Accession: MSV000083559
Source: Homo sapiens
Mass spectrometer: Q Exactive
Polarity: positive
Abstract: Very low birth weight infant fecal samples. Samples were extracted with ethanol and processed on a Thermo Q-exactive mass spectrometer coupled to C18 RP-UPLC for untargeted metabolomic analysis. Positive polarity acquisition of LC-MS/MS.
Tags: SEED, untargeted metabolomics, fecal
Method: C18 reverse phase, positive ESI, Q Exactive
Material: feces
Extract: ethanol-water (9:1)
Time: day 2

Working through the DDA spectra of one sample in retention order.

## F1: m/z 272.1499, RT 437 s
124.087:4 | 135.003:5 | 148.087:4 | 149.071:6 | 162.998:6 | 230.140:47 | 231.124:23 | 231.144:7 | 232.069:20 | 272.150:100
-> Not annotated.

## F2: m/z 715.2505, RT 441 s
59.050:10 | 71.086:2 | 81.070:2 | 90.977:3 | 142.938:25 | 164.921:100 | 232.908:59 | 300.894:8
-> Not annotated.

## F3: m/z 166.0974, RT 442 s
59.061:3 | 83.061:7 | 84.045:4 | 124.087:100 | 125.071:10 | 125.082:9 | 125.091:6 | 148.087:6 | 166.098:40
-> The ion is C8H12N3O+.
Peak formulas, by exact mass: 83.061 C4H7N2+ loss of C4H5NO | 124.087 C6H10N3+ loss of C2H2O | 125.071 C6H9N2O+ loss of C2H3N | 148.087 C8H10N3+ loss of H2O | 166.098 C8H12N3O+ precursor

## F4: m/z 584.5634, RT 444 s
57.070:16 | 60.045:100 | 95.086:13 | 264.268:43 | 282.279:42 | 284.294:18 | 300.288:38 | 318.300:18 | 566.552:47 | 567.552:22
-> C36H74NO4+; most likely C36H73NO4 as [M+H]+. No structure assigned.
Peak formulas, by exact mass: 57.070 C4H9+ | 60.045 C2H6NO+ | 95.086 C7H11+ | 264.268 C18H34N+ | 282.279 C18H36NO+ | 284.294 C18H38NO+ | 300.288 C18H38NO2+ | 318.300 C18H40NO3+ | 566.552 C36H72NO3+ loss of H2O

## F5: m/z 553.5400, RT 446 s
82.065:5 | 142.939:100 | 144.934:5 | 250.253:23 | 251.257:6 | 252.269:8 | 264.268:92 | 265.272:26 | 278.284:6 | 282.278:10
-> No annotation.

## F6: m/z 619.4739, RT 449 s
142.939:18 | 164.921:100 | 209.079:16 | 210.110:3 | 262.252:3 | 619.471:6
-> Unassigned.

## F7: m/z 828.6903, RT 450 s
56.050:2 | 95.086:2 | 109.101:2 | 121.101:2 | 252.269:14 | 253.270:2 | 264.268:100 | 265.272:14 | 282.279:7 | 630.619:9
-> Lipid HexCer 42:1;O3 (C48H93NO9, [M+H]+); chains and positions are not fixed.
Peak formulas, by exact mass: 252.269 C17H34N+ | 264.268 C18H34N+ | 282.279 C18H36NO+ | 630.619 C42H80NO2+

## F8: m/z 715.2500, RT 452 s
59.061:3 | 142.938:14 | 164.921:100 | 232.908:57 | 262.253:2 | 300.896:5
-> Unknown.

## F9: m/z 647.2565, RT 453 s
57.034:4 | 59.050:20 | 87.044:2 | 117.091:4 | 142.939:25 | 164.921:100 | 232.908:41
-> No annotation.

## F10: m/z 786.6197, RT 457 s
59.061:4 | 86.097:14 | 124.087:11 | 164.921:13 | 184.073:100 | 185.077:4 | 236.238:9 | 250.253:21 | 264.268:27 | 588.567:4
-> Not annotated.

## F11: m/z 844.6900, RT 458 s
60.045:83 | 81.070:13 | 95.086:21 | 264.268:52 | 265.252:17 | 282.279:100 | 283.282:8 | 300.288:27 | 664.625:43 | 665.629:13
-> C48H94NO10+; most likely C48H93NO10 as [M+H]+. No structure assigned.
Peak formulas, by exact mass: 60.045 C2H6NO+ | 81.070 C6H9+ | 95.086 C7H11+ | 264.268 C18H34N+ | 265.252 C18H33O+ | 282.279 C18H36NO+ | 300.288 C18H38NO2+ | 664.625 C42H82NO4+

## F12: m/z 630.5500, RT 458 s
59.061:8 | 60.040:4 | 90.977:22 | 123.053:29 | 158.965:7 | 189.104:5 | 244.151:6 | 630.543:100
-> No annotation.
